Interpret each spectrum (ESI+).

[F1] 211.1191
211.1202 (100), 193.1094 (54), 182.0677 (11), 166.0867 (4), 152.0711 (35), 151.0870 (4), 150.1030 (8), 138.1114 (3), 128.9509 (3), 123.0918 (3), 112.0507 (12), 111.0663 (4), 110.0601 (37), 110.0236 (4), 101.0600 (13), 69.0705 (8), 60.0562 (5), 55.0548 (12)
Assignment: Composition C9H15N4O2+; not identified further. Elutes at 0.6 min.
Peaks:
- m/z 55.0548 C4H7+ loss of C5H8N4O2
- m/z 69.0705 C5H9+ loss of C4H6N4O2
- m/z 101.0600 C5H9O2+ loss of C4H6N4
- m/z 110.0236 C5H4NO2+ loss of C4H11N3
- m/z 110.0601 C6H8NO+ loss of C3H7N3O
- m/z 112.0507 C4H6N3O+ loss of C5H9NO
- m/z 123.0918 C7H11N2+ loss of C2H4N2O2
- m/z 150.1030 C8H12N3+ loss of CH3NO2
- m/z 151.0870 C8H11N2O+ loss of CH4N2O
- m/z 152.0711 C8H10NO2+ loss of CH5N3
- m/z 193.1094 C9H13N4O+ loss of H2O
- m/z 211.1202 C9H15N4O2+ (precursor)

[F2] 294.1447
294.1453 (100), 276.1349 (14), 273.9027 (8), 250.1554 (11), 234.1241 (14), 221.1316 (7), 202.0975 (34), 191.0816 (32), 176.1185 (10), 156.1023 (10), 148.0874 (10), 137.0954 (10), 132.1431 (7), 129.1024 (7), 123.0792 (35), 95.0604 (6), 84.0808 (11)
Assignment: Ion formula probably C14H20N3O4+. Another ion of the same compound would help confirm this. Elutes at 0.6 min.
Peaks:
- m/z 84.0808 C5H10N+
- m/z 95.0604 C5H7N2+ loss of C9H13NO4
- m/z 123.0792 C6H9N3+•
- m/z 129.1024 C6H13N2O+ loss of C8H7NO3
- m/z 137.0954 C9H13O+ loss of C5H7N3O3
- m/z 148.0874 C8H10N3+ loss of C6H10O4
- m/z 156.1023 C8H14NO2+ loss of C6H6N2O2
- m/z 176.1185 C10H14N3+ loss of C4H6O4
- m/z 191.0816 C10H11N2O2+ loss of C4H9NO2
- m/z 202.0975 C11H12N3O+ loss of C3H8O3
- m/z 234.1241 C12H16N3O2+ loss of C2H4O2
- m/z 250.1554 C13H20N3O2+ loss of CO2
- m/z 276.1349 C14H18N3O3+ loss of H2O
- m/z 294.1453 C14H20N3O4+ (precursor)

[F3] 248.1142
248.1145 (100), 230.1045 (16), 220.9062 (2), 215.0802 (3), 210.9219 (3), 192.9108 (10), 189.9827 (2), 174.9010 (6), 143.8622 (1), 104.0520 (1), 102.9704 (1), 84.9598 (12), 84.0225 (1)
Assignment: No annotation. Elutes at 0.7 min.

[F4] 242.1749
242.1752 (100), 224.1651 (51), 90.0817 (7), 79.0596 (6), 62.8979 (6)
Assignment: Composition C13H24NO3+; not identified further. Elutes at 2.6 min.
Structure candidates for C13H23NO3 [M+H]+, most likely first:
- Dioscoretine, CC(CC(=O)O)CC1(O)CC2CCC1CN2C (0.12)
- COC(=O)C1(C2(O)CCCN(C)CC2)CCC1 (0.03)
- not listed (0.85)
Peaks:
- m/z 224.1651 C13H22NO2+ loss of H2O
- m/z 242.1752 C13H24NO3+ (precursor)

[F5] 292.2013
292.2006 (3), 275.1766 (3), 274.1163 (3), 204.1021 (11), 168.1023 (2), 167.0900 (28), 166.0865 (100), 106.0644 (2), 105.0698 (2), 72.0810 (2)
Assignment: Composition C16H26N3O2+; not identified further. Elutes at 3.0 min.
Structure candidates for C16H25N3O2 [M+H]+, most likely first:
- NCCCCNCCCNC(=O)C=Cc1ccc(O)cc1 (in silico) (0.13)
- p-Coumaroyl spermidine, NCCCNCCCCNC(=O)C=Cc1ccc(O)cc1 (0.07)
- not listed (0.80)
Peaks:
- m/z 166.0865 C9H12NO2+ loss of C7H14N2
- m/z 204.1021 C12H14NO2+ loss of C4H12N2
- m/z 292.2006 C16H26N3O2+ (precursor)

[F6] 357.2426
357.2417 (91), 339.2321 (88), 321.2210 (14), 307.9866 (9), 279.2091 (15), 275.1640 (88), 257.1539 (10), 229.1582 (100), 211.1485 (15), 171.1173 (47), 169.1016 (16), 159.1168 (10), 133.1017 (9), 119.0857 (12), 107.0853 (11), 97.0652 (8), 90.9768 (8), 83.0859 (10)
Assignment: Composition C23H33O3+; not identified further. Elutes at 3.6 min.
Peaks:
- m/z 83.0859 C6H11+
- m/z 97.0652 C6H9O+
- m/z 107.0853 C8H11+
- m/z 119.0857 C9H11+
- m/z 133.1017 C10H13+
- m/z 159.1168 C12H15+ loss of C11H18O3
- m/z 169.1016 C13H13+ loss of C10H20O3
- m/z 171.1173 C13H15+ loss of C10H18O3
- m/z 211.1485 C16H19+ loss of C7H14O3
- m/z 229.1582 C16H21O+ loss of C7H12O2
- m/z 257.1539 C17H21O2+ loss of C6H12O
- m/z 275.1640 C17H23O3+ loss of C6H10
- m/z 321.2210 C23H29O+ loss of 2 H2O
- m/z 339.2321 C23H31O2+ loss of H2O
- m/z 357.2417 C23H33O3+ (precursor)

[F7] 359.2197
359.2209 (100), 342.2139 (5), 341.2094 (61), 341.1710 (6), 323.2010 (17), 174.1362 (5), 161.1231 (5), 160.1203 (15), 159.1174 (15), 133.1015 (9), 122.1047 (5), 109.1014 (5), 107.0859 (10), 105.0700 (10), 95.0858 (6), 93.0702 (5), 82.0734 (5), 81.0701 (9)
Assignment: Composition C20H32NaO4+; not identified further. Elutes at 4.5 min.
Structure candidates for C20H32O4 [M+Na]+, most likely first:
- Prostaglandin A1, CCCCCC(O)C=CC1C=CC(=O)C1CCCCCCC(=O)O (0.26)
- PGB1, CCCCCC(O)C=CC1=C(CCCCCCC(=O)O)C(=O)CC1 (0.19)
- 11-deoxy Prostaglandin E2, CCCCCC(O)C=CC1CCC(=O)C1CC=CCCCC(=O)O (0.11)
- not listed (0.44)
Peaks:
- m/z 81.0701 C6H9+
- m/z 93.0702 C7H9+
- m/z 95.0858 C7H11+
- m/z 105.0700 C8H9+
- m/z 107.0859 C8H11+
- m/z 109.1014 C8H13+
- m/z 133.1015 C10H13+
- m/z 159.1174 C12H15+
- m/z 341.2094 C20H30NaO3+ loss of H2O
- m/z 359.2209 C20H32NaO4+ (precursor)

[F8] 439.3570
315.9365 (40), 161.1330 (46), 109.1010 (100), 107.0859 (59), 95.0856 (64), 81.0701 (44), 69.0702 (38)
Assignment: Composition C30H47O2+; not identified further. Elutes at 6.9 min.
Peaks:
- m/z 69.0702 C5H9+
- m/z 81.0701 C6H9+
- m/z 95.0856 C7H11+
- m/z 107.0859 C8H11+
- m/z 109.1010 C8H13+
- m/z 161.1330 C12H17+

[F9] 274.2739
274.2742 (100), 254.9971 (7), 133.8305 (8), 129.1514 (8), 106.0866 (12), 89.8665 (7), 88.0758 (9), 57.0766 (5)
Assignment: Composition C16H36NO2+; not identified further. Elutes at 8.1 min.
Structure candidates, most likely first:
- Palmitic acid, CCCCCCCCCCCCCCCC(=O)O as [M+NH4]+ (0.30)
- Lauryldiethanolamine, CCCCCCCCCCCCN(CCO)CCO as [M+H]+ (0.04)
- not listed (0.66)
Peaks:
- m/z 88.0758 C4H10NO+ loss of C12H26O
- m/z 106.0866 C4H12NO2+ loss of C12H24
- m/z 274.2742 C16H36NO2+ (precursor)

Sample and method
Source: Rattus norvegicus
MS platform: Q Exactive
Preparation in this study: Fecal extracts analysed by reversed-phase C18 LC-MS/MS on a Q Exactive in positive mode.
Treatment: control diet
Material: feces
Setting: chronic disruption of rhythms
Data set: ONR Primary - Rat - fecal
Tags: ONR, Stool, metabolomics, sleep, GNPS
